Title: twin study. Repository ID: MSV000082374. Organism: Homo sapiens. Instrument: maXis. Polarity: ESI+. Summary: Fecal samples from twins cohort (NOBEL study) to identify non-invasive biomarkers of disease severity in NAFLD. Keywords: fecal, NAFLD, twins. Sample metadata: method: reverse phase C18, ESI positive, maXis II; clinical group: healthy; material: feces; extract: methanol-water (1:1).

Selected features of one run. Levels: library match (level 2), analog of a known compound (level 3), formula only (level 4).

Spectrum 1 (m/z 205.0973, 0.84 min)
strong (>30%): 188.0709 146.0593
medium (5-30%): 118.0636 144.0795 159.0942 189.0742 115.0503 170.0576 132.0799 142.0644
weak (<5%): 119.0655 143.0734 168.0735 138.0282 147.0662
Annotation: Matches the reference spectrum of Tryptophan. Formula C11H12N2O2, ion [M+H]+, structure NC(Cc1c[nH]c2ccccc12)C(=O)O. Alternative with the same formula: O=C(O)CNCc1c[nH]c2ccccc12.
Peak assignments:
- 115.0503: C4H7N2O2+ loss of C7H6
- 132.0799: C9H10N+ loss of C2H3NO2
- 142.0644: C10H8N+ loss of CH5NO2
- 146.0593: C9H8NO+ loss of C2H5NO
- 188.0709: C11H10NO2+ loss of NH3

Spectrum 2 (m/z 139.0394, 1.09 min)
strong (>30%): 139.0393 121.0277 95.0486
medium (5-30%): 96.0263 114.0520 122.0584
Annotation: Ion C7H7O3+, likely [M+H]+ of C7H6O3; structure open.
Peak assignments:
- 95.0486: C6H7O+ loss of CO2
- 121.0277: C7H5O2+ loss of H2O
- 139.0393: C7H7O3+ (precursor)
Candidates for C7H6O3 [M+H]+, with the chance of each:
- 4-Hydroxybenzoic acid, O=C(O)c1ccc(O)cc1, p=11%
- other, p=89%

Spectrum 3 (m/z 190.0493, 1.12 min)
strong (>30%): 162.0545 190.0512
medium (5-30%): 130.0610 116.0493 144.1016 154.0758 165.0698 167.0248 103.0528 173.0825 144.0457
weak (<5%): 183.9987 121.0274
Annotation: Ion C10H8NO3+, likely [M+H]+ of C10H7NO3; structure open.
Peak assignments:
- 116.0493: C8H6N+ loss of C2H2O3
- 162.0545: C9H8NO2+ loss of CO
- 190.0512: C10H8NO3+ (precursor)
Candidates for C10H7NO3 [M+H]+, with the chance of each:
- Kynurenic acid, O=C(O)c1cc(=O)c2ccccc2[nH]1, p=33%
- 8-hydroxy-2-quinolinecarboxylic acid, O=C(O)c1ccc2cccc(O)c2n1, p=4%
- other, p=63%

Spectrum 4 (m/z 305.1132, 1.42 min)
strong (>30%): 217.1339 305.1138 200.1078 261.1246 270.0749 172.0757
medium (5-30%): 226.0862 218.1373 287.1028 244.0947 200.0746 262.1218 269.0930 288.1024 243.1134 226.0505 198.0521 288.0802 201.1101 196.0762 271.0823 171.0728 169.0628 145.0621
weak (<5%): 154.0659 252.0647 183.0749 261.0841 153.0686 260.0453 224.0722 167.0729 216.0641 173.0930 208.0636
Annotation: The ion is C15H17N2O5+.
Peak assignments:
- 154.0659: C11H8N+
- 172.0757: C11H10NO+
- 196.0762: C13H10NO+
- 200.1078: C13H14NO+
- 217.1339: C13H17N2O+ loss of C2O4
- 226.0505: C13H8NO3+ loss of C2H9NO2
- 226.0862: C14H12NO2+ loss of CH5NO3
- 243.1134: C14H15N2O2+ loss of CH2O3
- 269.0930: C15H13N2O3+ loss of 2 H2O
- 270.0749: C15H12NO4+ loss of H2O + NH3
- 287.1028: C15H15N2O4+ loss of H2O
- 305.1138: C15H17N2O5+ (precursor)

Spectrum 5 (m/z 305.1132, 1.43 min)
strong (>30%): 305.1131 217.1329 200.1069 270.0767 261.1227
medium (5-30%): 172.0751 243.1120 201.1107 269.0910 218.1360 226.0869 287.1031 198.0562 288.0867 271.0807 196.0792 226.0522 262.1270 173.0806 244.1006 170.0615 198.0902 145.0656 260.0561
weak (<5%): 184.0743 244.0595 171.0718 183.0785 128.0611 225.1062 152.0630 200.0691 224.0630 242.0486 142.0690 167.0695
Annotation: The ion is C15H17N2O5+.
Peak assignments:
- 145.0656: C10H9O+
- 172.0751: C11H10NO+
- 198.0902: C13H12NO+
- 200.1069: C13H14NO+
- 217.1329: C13H17N2O+ loss of C2O4
- 226.0869: C14H12NO2+ loss of CH5NO3
- 243.1120: C14H15N2O2+ loss of CH2O3
- 244.0595: C13H10NO4+ loss of C2H7NO
- 260.0561: C13H10NO5+ loss of C2H7N
- 261.1227: C14H17N2O3+ loss of CO2
- 269.0910: C15H13N2O3+ loss of 2 H2O
- 270.0767: C15H12NO4+ loss of H2O + NH3
- 287.1031: C15H15N2O4+ loss of H2O
- 288.0867: C15H14NO5+ loss of NH3
- 305.1131: C15H17N2O5+ (precursor)

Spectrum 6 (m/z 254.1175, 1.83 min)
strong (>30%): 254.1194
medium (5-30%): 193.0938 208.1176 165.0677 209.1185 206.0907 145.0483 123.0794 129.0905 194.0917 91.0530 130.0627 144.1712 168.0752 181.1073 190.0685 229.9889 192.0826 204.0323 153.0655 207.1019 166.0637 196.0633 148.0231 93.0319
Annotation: No confident match or formula.

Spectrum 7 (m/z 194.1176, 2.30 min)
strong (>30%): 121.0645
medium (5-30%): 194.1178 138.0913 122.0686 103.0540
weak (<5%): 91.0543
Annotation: The ion is C11H16NO2+. Likely class: Phenols.
Peak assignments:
- 91.0543: C7H7+
- 103.0540: C8H7+ loss of C3H9NO2
- 121.0645: C8H9O+ loss of C3H7NO
- 138.0913: C8H12NO+ loss of C3H4O
- 194.1178: C11H16NO2+ (precursor)

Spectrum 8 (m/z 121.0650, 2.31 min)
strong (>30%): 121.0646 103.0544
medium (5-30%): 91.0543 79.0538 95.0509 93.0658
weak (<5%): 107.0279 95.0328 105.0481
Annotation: The ion is C8H9O+.
Peak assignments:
- 79.0538: C6H7+ loss of C2H2O
- 91.0543: C7H7+ loss of CH2O
- 103.0544: C8H7+ loss of H2O
- 121.0646: C8H9O+ (precursor)

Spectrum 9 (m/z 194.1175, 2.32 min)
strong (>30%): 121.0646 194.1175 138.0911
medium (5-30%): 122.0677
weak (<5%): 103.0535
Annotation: The ion is C11H16NO2+. Likely class: Phenols.
Peak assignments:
- 103.0535: C8H7+ loss of C3H9NO2
- 121.0646: C8H9O+ loss of C3H7NO
- 138.0911: C8H12NO+ loss of C3H4O
- 194.1175: C11H16NO2+ (precursor)

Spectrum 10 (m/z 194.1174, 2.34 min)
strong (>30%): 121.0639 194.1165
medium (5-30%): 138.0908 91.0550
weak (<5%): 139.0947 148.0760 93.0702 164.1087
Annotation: The ion is C11H16NO2+. Likely class: Phenols.
Peak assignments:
- 91.0550: C7H7+
- 93.0702: C7H9+
- 121.0639: C8H9O+ loss of C3H7NO
- 138.0908: C8H12NO+ loss of C3H4O
- 148.0760: C9H10NO+ loss of C2H6O
- 194.1165: C11H16NO2+ (precursor)

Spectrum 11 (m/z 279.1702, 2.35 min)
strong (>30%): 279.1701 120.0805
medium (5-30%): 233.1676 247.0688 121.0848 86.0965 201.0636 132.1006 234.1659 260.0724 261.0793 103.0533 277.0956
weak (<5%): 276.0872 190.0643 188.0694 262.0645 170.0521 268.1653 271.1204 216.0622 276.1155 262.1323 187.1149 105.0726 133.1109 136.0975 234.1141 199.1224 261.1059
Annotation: Ion C15H23N2O3+, likely [M+H]+ of C15H22N2O3; structure open. Likely class: Carboxylic acids and derivatives.
Peak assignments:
- 86.0965: C5H12N+
- 103.0533: C8H7+
- 120.0805: C8H10N+
- 279.1701: C15H23N2O3+ (precursor)

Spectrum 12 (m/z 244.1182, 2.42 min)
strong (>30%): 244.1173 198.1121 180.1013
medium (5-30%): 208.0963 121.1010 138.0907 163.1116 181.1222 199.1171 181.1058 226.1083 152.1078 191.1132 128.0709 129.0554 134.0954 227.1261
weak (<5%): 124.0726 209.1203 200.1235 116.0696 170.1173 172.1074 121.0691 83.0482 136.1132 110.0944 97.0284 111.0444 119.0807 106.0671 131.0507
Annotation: Ion C11H18NO5+, likely [M+H]+ of C11H17NO5; structure open. Likely class: Carboxylic acids and derivatives.
Peak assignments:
- 116.0696: C5H10NO2+
- 121.1010: C9H13+
- 128.0709: C6H10NO2+
- 129.0554: C6H9O3+
- 134.0954: C9H12N+
- 138.0907: C8H12NO+
- 152.1078: C9H14NO+ loss of C2H4O4
- 170.1173: C9H16NO2+ loss of C2H2O3
- 180.1013: C10H14NO2+ loss of CH2O2 + H2O
- 198.1121: C10H16NO3+ loss of CH2O2
- 208.0963: C11H14NO3+ loss of 2 H2O
- 226.1083: C11H16NO4+ loss of H2O
- 244.1173: C11H18NO5+ (precursor)

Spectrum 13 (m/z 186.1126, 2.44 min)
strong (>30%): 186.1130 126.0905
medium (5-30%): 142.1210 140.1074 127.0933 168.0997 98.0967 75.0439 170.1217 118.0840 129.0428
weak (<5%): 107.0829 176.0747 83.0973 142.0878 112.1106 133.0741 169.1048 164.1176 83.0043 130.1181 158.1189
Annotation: Ion C9H16NO3+, likely [M+H]+ of C9H15NO3; structure open.
Peak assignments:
- 75.0439: C3H7O2+
- 98.0967: C6H12N+ loss of C3H4O3
- 126.0905: C7H12NO+ loss of C2H4O2
- 140.1074: C8H14NO+ loss of CH2O2
- 186.1130: C9H16NO3+ (precursor)

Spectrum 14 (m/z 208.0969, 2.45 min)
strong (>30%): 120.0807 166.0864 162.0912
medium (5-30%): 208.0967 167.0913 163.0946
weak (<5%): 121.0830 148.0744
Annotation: [M+H]+, C11H13NO3, CC(=O)NC(Cc1ccccc1)C(=O)O, N-acetylphenylalanine [level 2]. Belongs to Carboxylic acids and derivatives. May be an in-source fragment of 12.
Peak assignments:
- 120.0807: C8H10N+ phenylalanine immonium
- 162.0912: C10H12NO+ loss of CH2O2
- 166.0864: C9H12NO2+ loss of C2H2O
- 208.0967: C11H14NO3+ (precursor)

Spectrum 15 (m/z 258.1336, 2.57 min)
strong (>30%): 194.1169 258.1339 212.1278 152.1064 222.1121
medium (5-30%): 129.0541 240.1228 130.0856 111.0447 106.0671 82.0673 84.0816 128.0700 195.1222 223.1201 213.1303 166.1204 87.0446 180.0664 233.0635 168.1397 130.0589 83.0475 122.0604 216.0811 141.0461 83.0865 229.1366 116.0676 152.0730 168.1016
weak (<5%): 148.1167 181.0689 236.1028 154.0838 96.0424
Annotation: Ion C12H20NO5+, likely [M+H]+ of C12H19NO5; structure open.
Peak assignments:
- 84.0816: C5H10N+
- 87.0446: C4H7O2+
- 111.0447: C6H7O2+
- 122.0604: C7H8NO+
- 128.0700: C6H10NO2+
- 129.0541: C6H9O3+
- 130.0856: C6H12NO2+
- 152.1064: C9H14NO+
- 168.1016: C9H14NO2+ loss of C3H6O3
- 194.1169: C11H16NO2+ loss of CH2O2 + H2O
- 212.1278: C11H18NO3+ loss of CH2O2
- 222.1121: C12H16NO3+ loss of 2 H2O
- 240.1228: C12H18NO4+ loss of H2O
- 258.1339: C12H20NO5+ (precursor)

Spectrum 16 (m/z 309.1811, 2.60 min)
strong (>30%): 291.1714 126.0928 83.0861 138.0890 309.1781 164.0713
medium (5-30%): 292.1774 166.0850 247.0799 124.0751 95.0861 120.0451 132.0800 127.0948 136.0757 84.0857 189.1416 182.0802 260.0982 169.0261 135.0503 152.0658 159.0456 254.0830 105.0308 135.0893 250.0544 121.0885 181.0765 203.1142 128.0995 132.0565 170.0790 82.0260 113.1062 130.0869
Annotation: The ion is C16H25N2O4+.
Peak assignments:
- 83.0861: C6H11+
- 95.0861: C7H11+
- 120.0451: C7H6NO+
- 124.0751: C7H10NO+
- 130.0869: C6H12NO2+
- 132.0800: C9H10N+
- 136.0757: C8H10NO+
- 164.0713: C9H10NO2+
- 182.0802: C9H12NO3+
- 291.1714: C16H23N2O3+ loss of H2O
- 309.1781: C16H25N2O4+ (precursor)

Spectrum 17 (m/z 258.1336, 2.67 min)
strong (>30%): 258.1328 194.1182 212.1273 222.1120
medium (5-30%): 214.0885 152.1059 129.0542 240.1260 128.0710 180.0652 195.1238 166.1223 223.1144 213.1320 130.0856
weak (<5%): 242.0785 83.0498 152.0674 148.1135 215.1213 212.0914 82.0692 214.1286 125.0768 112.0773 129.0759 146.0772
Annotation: Ion C12H20NO5+, likely [M+H]+ of C12H19NO5; structure open.
Peak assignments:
- 83.0498: C5H7O+
- 128.0710: C6H10NO2+
- 129.0542: C6H9O3+
- 130.0856: C6H12NO2+
- 152.1059: C9H14NO+
- 166.1223: C10H16NO+ loss of C2H4O4
- 180.0652: C9H10NO3+ loss of C3H10O2
- 194.1182: C11H16NO2+ loss of CH2O2 + H2O
- 212.0914: C10H14NO4+ loss of C2H6O
- 212.1273: C11H18NO3+ loss of CH2O2
- 222.1120: C12H16NO3+ loss of 2 H2O
- 258.1328: C12H20NO5+ (precursor)

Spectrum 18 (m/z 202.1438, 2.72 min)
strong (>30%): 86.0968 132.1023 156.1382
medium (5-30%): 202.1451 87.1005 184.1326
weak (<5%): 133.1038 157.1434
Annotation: Ion C10H20NO3+, likely [M+H]+ of C10H19NO3; structure open. Likely class: Carboxylic acids and derivatives.
Peak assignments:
- 86.0968: C5H12N+
- 132.1023: C6H14NO2+ loss of C4H6O
- 156.1382: C9H18NO+ loss of CH2O2
- 184.1326: C10H18NO2+ loss of H2O
- 202.1451: C10H20NO3+ (precursor)
